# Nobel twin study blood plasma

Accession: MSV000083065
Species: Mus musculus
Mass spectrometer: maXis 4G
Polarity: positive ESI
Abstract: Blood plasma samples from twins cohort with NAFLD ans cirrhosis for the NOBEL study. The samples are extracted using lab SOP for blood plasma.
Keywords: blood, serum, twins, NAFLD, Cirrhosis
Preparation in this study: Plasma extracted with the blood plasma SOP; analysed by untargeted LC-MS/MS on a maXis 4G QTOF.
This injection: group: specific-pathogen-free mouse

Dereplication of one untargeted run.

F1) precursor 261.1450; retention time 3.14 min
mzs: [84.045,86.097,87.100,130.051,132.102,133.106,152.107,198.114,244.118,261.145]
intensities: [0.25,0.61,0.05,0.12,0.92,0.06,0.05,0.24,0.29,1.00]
ann: ["C4H6NO+ loss of C7H15NO4","C5H12N+ loss of C6H9NO5",null,"C5H8NO3+ loss of C6H13NO2",null,null,"C9H14NO+ loss of C2H7NO4","C10H16NO3+ loss of CH5NO2",null,"C11H21N2O5+ precursor"]
Assignment: C11H20N2O5, seen as [M+H]+. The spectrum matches gamma-Glutamylleucine, CC(C)CC(N=C(O)CCC(N)C(=O)O)C(=O)O (MSI level 2). Regioisomers cannot be ruled out by MS2.

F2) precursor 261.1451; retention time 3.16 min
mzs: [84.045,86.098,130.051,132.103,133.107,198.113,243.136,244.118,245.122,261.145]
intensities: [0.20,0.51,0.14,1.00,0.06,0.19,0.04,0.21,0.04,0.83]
ann: ["C4H6NO+ loss of C7H15NO4","C5H12N+ loss of C6H9NO5","C5H8NO3+ loss of C6H13NO2","C6H14NO2+ loss of C5H7NO3",null,"C10H16NO3+ loss of CH5NO2","C11H19N2O4+ loss of H2O","C11H18NO5+ loss of NH3",null,"C11H21N2O5+ precursor"]
Assignment: [M+H]+, C11H20N2O5, CC(C)CC(N=C(O)CCC(N)C(=O)O)C(=O)O, gamma-Glutamylleucine [level 2] No standard was run, so an isomer is possible.

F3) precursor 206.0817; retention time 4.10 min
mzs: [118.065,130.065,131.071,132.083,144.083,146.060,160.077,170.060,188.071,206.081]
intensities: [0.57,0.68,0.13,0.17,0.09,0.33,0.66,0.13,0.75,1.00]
ann: ["C8H8N+ loss of C3H4O3","C9H8N+ indolylmethyl (quinolinium)",null,null,null,"C9H8NO+ loss of C2H4O2","C10H10NO+ loss of CH2O2",null,"C11H10NO2+ loss of H2O","C11H12NO3+ precursor"]
Assignment: Putatively Indolelactic acid (C11H11NO3, [M+H]+): O=C(O)C(O)Cc1c[nH]c2ccccc12

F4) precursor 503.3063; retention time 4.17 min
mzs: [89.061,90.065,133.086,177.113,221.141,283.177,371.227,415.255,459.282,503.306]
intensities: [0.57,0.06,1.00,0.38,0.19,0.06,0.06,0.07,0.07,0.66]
ann: ["C4H9O2+",null,"C6H13O3+","C8H17O4+",null,"C12H27O7+",null,null,"C20H43O11+ loss of C2H4O","C22H47O12+ precursor"]
Assignment: Level 3: C22H46O12 | [M+H]+ | undecaethylene glycol or isomer | C(COCCO)OCCOCCOCCOCCOCCOCCOCCOCCOCCO

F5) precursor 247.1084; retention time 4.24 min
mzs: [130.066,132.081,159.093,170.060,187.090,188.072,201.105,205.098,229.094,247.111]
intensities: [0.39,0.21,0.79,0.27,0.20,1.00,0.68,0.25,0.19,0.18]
ann: ["C9H8N+ indolylmethyl (quinolinium)","C9H10N+ loss of C4H5NO3","C10H11N2+ tryptophan immonium","C11H8NO+ loss of C2H7NO2",null,"C11H10NO2+ loss of C2H5NO",null,"C11H13N2O2+ loss of C2H2O",null,"C13H15N2O3+ precursor"]
Assignment: [M+H]+ of N-Acetyltryptophan (C13H14N2O3); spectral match. CC(O)=NC(Cc1c[nH]c2ccccc12)C(=O)O Regioisomers cannot be ruled out by MS2.

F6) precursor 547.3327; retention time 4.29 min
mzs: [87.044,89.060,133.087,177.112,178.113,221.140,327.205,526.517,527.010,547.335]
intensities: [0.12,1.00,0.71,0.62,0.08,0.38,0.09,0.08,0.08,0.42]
ann: ["C4H7O2+","C4H9O2+","C6H13O3+","C8H17O4+",null,"C10H21O5+","C14H31O8+",null,null,"C24H51O13+ precursor"]
Assignment: The ion is C24H51O13+. Estimated probability 0.99.

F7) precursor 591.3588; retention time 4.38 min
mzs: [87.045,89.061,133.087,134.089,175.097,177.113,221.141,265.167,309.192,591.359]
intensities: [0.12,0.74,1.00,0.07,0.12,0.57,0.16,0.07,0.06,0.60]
ann: ["C4H7O2+","C4H9O2+","C6H13O3+",null,"C8H15O4+","C8H17O4+",null,"C12H25O6+",null,"C26H55O14+ precursor"]
Assignment: Formula C26H54O14, ion [M+H]+. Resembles HO-PEG13-OH (OCCOCCOCCOCCOCCOCCOCCOCCOCCOCCOCCOCCOCCO) but not peak for peak; possibly an isomer.

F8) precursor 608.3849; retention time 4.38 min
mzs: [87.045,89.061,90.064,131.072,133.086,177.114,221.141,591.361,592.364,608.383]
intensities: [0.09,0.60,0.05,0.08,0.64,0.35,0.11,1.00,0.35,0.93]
ann: ["C4H7O2+","C4H9O2+",null,null,"C6H13O3+","C8H17O4+","C13H19NO2+•","C26H55O14+ loss of NH3",null,"C26H58NO14+ precursor"]
Assignment: Ion C26H58NO14+; neutral C26H54O14, RDBE 0; structure open.

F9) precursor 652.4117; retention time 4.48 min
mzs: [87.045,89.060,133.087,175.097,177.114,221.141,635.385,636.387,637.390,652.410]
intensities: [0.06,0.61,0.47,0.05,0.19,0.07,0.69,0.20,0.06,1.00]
ann: ["C4H7O2+","C4H9O2+","C6H13O3+","C8H15O4+","C8H17O4+",null,"C28H59O15+ loss of NH3",null,null,"C28H62NO15+ precursor"]
Assignment: Precursor ion composition C28H62NO15+; no structure assigned.

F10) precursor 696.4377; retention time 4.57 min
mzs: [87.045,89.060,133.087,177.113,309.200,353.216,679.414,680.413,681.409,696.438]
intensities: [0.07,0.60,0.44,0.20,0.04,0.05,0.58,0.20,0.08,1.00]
ann: ["C4H7O2+","C4H9O2+","C6H13O3+","C8H17O4+",null,null,"C30H63O16+ loss of NH3","C29H62NO16+ loss of CH4",null,"C30H66NO16+ precursor"]
Assignment: The ion is C30H66NO16+. Likely class: Organooxygen compounds. Estimated probability 0.99.

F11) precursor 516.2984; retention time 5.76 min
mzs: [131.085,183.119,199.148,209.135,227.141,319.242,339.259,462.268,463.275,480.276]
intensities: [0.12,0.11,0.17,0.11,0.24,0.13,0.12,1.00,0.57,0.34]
ann: [null,"C14H15+",null,null,null,null,null,"C26H40NO4S+ loss of 3 H2O","C23H43O7S+ loss of C3H3N",null]
Assignment: The ion is C26H46NO7S+. Estimated probability 1.00.
Structure candidates for C26H45NO7S [M+H]+, most likely first: Taurocholic acid, CC(CCC(=O)NCCS(=O)(=O)O)C1CCC2C3C(O)CC4CC(O)CCC4(C)C3CC(O)C12C, p=10%; taurohyocholic acid, CC(CCC(=O)NCCS(=O)(=O)O)C1CCC2C3C(O)C(O)C4CC(O)CCC4(C)C3CCC12C, p=9%; CC(CCC(=O)NCCS(=O)(=O)O)C1CCC2C3(O)CCC4CC(O)CCC4(C)C3CC(O)C12C, p=7%; CC(CCC(=O)NCCS(=O)(=O)O)C1CCC2C3CC(O)C4CC(O)CCC4(C)C3CC(O)C12C, p=5%; none of these, p=69%

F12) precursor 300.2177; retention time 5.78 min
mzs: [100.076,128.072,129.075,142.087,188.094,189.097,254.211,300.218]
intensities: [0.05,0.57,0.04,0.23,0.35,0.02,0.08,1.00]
ann: ["C5H10NO+","C6H10NO2+ loss of C10H20O2",null,"C7H12NO2+ loss of C9H18O2","C8H14NO4+ loss of C8H16",null,null,"C16H30NO4+ precursor"]
Assignment: Likely formula C16H29NO4 ([M+H]+, ion C16H30NO4+). Estimated probability 0.98.
Structure candidates for C16H29NO4 [M+H]+, most likely first: 4-(2-ethylhexoxy)-4-oxo-2-pyrrolidin-1-ylbutanoic acid, CCCCC(CC)COC(=O)CC(C(=O)O)N1CCCC1, p=16%; CCCCC(CC)COC(=O)CCN1CCCC1C(=O)O (in silico), p=8%; none of these, p=76%

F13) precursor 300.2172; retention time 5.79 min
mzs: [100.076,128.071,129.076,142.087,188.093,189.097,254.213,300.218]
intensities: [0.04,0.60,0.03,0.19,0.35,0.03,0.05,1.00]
ann: ["C5H10NO+","C6H10NO2+ loss of C10H20O2",null,"C7H12NO2+ loss of C9H18O2","C8H14NO4+ loss of C8H16",null,"C15H28NO2+ loss of CH2O2","C16H30NO4+ precursor"]
Assignment: Likely formula C16H29NO4 ([M+H]+, ion C16H30NO4+). Estimated probability 0.99.
Structure candidates for C16H29NO4 [M+H]+, most likely first: 4-(2-ethylhexoxy)-4-oxo-2-pyrrolidin-1-ylbutanoic acid, CCCCC(CC)COC(=O)CC(C(=O)O)N1CCCC1, p=16%; CCCCC(CC)COC(=O)CCN1CCCC1C(=O)O (in silico), p=8%; none of these, p=76%

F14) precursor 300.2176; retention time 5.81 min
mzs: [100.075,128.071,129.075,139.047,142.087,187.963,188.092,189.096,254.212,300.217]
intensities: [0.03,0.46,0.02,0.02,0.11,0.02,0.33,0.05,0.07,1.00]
ann: [null,"C6H10NO2+ loss of C10H20O2",null,null,"C7H12NO2+ loss of C9H18O2",null,"C8H14NO4+ loss of C8H16",null,"C15H28NO2+ loss of CH2O2","C16H30NO4+ precursor"]
Assignment: Likely formula C16H29NO4 ([M+H]+, ion C16H30NO4+). Likely class: Carboxylic acids and derivatives. Estimated probability 0.95.
Structure candidates for C16H29NO4 [M+H]+, most likely first: 4-(2-ethylhexoxy)-4-oxo-2-pyrrolidin-1-ylbutanoic acid, CCCCC(CC)COC(=O)CC(C(=O)O)N1CCCC1, p=16%; CCCCC(CC)COC(=O)CCN1CCCC1C(=O)O (in silico), p=8%; none of these, p=76%

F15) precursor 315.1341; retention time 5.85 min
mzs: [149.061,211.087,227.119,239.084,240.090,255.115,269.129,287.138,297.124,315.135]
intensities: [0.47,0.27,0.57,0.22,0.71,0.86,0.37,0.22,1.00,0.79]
ann: ["C9H9O2+ loss of C8H10N2O2","C13H11N2O+ loss of C4H8O3","C14H15N2O+ loss of C3H4O3",null,"C14H12N2O2+•","C15H15N2O2+ loss of C2H4O2","C16H17N2O2+ loss of CH2O2",null,"C17H17N2O3+ loss of H2O","C17H19N2O4+ precursor"]
Assignment: Likely formula C17H18N2O4 ([M+H]+, ion C17H19N2O4+). Estimated probability 0.79.
Structure candidates for C17H18N2O4 [M+H]+, most likely first: DMCM, CCc1c(C(=O)OC)ncc2[nH]c3cc(OC)c(OC)cc3c12, p=36%; none of these, p=64%

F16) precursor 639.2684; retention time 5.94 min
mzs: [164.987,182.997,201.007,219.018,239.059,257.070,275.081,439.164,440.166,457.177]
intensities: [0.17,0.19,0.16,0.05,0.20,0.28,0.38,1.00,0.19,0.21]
ann: ["C4HF2NO4+•",null,null,null,"C14H9NO3+•",null,"C15H10F3N2+","C25H22F3N2O2+",null,null]
Assignment: Formula C35H37F3N2O6 ([M+H]+), rings plus double bonds: 17. No structure assigned.

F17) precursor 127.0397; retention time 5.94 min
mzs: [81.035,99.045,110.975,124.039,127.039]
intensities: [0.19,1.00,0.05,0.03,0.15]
ann: ["C5H5O+ loss of CH2O2","C5H7O2+ loss of CO",null,null,"C6H7O3+ precursor"]
Assignment: The ion is C6H7O3+. Estimated probability 0.92.

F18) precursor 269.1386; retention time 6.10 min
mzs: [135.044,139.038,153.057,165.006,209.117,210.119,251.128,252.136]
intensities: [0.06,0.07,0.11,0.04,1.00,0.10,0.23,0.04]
ann: ["C8H7O2+ loss of C6H14O3",null,null,null,"C12H17O3+ loss of C2H4O2",null,null,null]
Assignment: The ion is C14H21O5+. This ion alone may not settle the call. Estimated probability 0.97.

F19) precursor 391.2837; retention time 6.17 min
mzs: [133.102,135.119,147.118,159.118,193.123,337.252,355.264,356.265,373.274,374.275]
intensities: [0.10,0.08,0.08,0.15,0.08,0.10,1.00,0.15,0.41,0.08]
ann: ["C10H13+",null,"C11H15+","C12H15+","C12H17O2+ loss of C12H22O2",null,"C24H35O2+ loss of 2 H2O",null,"C24H37O3+ loss of H2O",null]
Assignment: The ion is C24H39O4+. Likely class: Steroids and steroid derivatives. Estimated probability 1.00.

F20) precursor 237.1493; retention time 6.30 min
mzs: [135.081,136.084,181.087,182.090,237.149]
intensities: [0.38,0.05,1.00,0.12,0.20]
ann: ["C9H11O+ loss of C5H10O2",null,"C10H13O3+ loss of C4H8",null,"C14H21O3+ precursor"]
Assignment: The ion is C14H21O3+. Estimated probability 1.00.

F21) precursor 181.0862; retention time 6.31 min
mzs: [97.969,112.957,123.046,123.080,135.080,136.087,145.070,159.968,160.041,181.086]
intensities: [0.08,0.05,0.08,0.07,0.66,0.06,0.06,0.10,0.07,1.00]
ann: [null,null,null,null,"C9H11O+ loss of CH2O2",null,null,null,null,"C10H13O3+ precursor"]
Assignment: Likely formula C10H12O3 ([M+H]+, ion C10H13O3+). Estimated probability 0.92.

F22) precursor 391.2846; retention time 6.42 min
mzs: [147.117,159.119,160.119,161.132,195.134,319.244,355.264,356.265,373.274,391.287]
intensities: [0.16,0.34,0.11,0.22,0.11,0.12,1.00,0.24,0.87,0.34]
ann: ["C11H15+",null,null,null,null,"C24H31+ loss of H8O4","C24H35O2+ loss of 2 H2O",null,"C24H37O3+ loss of H2O","C24H39O4+ precursor"]
Assignment: The ion is C24H39O4+. Estimated probability 1.00.

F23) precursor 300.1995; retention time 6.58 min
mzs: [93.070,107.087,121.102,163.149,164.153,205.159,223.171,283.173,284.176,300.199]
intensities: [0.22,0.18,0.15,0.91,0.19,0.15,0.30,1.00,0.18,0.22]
ann: ["C7H9+","C8H11+ loss of C8H19NO2S","C9H13+ loss of C7H17NO2S","C12H19+ loss of C4H11NO2S",null,"C14H21O+ loss of C2H9NOS","C14H23O2+ loss of C2H7NS","C16H27O2S+ loss of NH3",null,"C16H30NO2S+ precursor"]
Assignment: Tentative composition C16H30NO2S+. Estimated probability 0.78.

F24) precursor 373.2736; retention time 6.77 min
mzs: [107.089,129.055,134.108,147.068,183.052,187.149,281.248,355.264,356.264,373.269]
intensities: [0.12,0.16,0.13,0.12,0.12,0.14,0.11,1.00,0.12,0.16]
ann: [null,"C6H9O3+",null,null,null,"C14H19+ loss of C10H18O3","C18H33O2+ loss of C6H4O","C24H35O2+ loss of H2O",null,null]
Assignment: The ion is C24H37O3+. Estimated probability 0.99.

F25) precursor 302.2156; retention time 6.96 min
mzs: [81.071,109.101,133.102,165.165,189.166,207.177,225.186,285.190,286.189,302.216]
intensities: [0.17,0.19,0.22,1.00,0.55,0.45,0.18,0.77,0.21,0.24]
ann: ["C6H9+","C8H13+ loss of C8H19NO2S","C10H13+ loss of C6H19NO2S","C12H21+ loss of C4H11NO2S",null,null,"C14H25O2+ loss of C2H7NS","C16H29O2S+ loss of NH3",null,"C16H32NO2S+ precursor"]
Assignment: The ion is C16H32NO2S+. Estimated probability 0.97.

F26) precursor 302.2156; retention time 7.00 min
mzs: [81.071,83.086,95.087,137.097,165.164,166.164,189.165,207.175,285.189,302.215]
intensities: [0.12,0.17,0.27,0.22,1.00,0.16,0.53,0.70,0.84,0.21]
ann: ["C6H9+","C6H11+","C7H11+","C9H13O+ loss of C7H19NOS","C12H21+ loss of C4H11NO2S",null,"C14H21+ loss of C2H11NO2S","C14H23O+ loss of C2H9NOS","C16H29O2S+ loss of NH3","C16H32NO2S+ precursor"]
Assignment: The ion is C16H32NO2S+. Estimated probability 0.97.

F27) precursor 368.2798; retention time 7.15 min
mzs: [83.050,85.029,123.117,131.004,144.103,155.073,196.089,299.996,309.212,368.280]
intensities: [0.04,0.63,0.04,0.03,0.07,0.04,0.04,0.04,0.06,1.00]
ann: ["C5H7O+","C4H5O2+","C9H15+",null,"C7H14NO2+",null,null,null,null,"C21H38NO4+ precursor"]
Assignment: The ion is C21H38NO4+. Likely class: Fatty Acyls. Estimated probability 0.92.

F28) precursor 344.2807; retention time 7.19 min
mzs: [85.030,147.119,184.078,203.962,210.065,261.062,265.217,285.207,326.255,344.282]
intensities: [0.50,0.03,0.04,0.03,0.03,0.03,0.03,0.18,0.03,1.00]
ann: ["C4H5O2+",null,null,null,null,null,"C17H29O2+ loss of C2H9NO2","C16H29O4+ loss of C3H9N",null,"C19H38NO4+ precursor"]
Assignment: The ion is C19H38NO4+. Likely class: Fatty Acyls. Estimated probability 0.98.

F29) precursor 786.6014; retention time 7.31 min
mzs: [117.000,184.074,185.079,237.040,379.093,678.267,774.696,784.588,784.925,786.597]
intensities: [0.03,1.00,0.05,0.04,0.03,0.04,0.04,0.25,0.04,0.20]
ann: [null,"C5H15NO4P+",null,null,null,null,null,null,null,"C44H85NO8P+ precursor"]
Assignment: Level 3: PC 36:2 | C44H84NO8P | [M+H]+.

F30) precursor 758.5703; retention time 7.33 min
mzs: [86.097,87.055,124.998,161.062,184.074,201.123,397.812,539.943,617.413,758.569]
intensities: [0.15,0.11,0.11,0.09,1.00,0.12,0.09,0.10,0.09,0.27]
ann: ["C5H12N+",null,null,null,"C5H15NO4P+",null,null,null,null,"C42H81NO8P+ precursor"]
Assignment: Fragments are those of a phosphatidylcholine. Mass fits PC 34:2, C42H80NO8P, as [M+H]+. Only the total of carbons and double bonds is known.

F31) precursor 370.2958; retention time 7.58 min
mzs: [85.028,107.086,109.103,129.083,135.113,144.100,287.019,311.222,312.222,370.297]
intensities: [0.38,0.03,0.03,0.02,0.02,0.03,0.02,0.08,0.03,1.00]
ann: ["C4H5O2+","C8H11+",null,null,null,null,null,null,null,"C21H40NO4+ precursor"]
Assignment: The ion is C21H40NO4+. Estimated probability 0.99.

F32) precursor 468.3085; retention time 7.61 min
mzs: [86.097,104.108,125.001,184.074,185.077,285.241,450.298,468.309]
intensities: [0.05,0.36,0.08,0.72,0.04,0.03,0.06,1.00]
ann: ["C5H12N+","C5H14NO+","C2H6O4P+","C5H15NO4P+",null,null,"C22H45NO6P+ loss of H2O","C22H47NO7P+ precursor"]
Assignment: [M+H]+ of LPC 14:0, C22H46NO7P (rule-based lipid annotation). The spectrum gives chain length, not branching or attachment site.

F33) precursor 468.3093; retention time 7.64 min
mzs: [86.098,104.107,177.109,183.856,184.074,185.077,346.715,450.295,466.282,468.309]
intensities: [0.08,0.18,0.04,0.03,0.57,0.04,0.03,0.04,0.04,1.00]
ann: ["C5H12N+","C5H14NO+",null,null,"C5H15NO4P+",null,null,null,null,"C22H47NO7P+ precursor"]
Assignment: Fragments are those of a lysophosphatidylcholine. Mass fits LPC 14:0, C22H46NO7P, as [M+H]+. Branching and the place of the chain on the backbone are not determined.

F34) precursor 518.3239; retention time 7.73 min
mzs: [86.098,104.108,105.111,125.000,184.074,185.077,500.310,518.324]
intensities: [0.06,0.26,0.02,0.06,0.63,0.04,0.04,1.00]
ann: ["C5H12N+","C5H14NO+",null,"C2H6O4P+","C5H15NO4P+",null,null,"C26H49NO7P+ precursor"]
Assignment: LPC 18:3, C26H48NO7P, [M+H]+; lysophosphatidylcholine by its class-specific fragments.

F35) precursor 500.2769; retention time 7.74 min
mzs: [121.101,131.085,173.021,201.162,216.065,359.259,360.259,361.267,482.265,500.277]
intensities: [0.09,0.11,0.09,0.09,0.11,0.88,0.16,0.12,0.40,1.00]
ann: ["C9H13+",null,null,null,"C5H15NO6P+","C23H35O3+ loss of C2H8NO4P",null,null,null,"C25H43NO7P+ precursor"]
Assignment: The ion is C25H43NO7P+. Estimated probability 0.99.

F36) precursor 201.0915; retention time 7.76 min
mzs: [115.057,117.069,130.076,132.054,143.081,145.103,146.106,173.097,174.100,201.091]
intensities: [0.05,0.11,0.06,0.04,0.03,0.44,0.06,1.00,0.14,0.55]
ann: [null,null,null,null,null,"C11H13+ loss of C2O2",null,"C12H13O+ loss of CO",null,"C13H13O2+ precursor"]
Assignment: The ion is C13H13O2+. This ion alone may not settle the call. Estimated probability 0.97.

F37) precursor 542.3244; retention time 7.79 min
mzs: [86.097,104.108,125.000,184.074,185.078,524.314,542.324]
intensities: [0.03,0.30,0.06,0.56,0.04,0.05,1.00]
ann: ["C5H12N+","C5H14NO+","C2H6O4P+","C5H15NO4P+",null,"C28H47NO6P+ loss of H2O","C28H49NO7P+ precursor"]
Assignment: Lipid: LPC 20:5 (C28H48NO7P, [M+H]+).

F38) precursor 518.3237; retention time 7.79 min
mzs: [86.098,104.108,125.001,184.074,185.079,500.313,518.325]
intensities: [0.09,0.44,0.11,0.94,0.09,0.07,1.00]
ann: ["C5H12N+","C5H14NO+","C2H6O4P+","C5H15NO4P+",null,null,"C26H49NO7P+ precursor"]
Assignment: lysophosphatidylcholine; LPC 18:3; C26H48NO7P; [M+H]+.
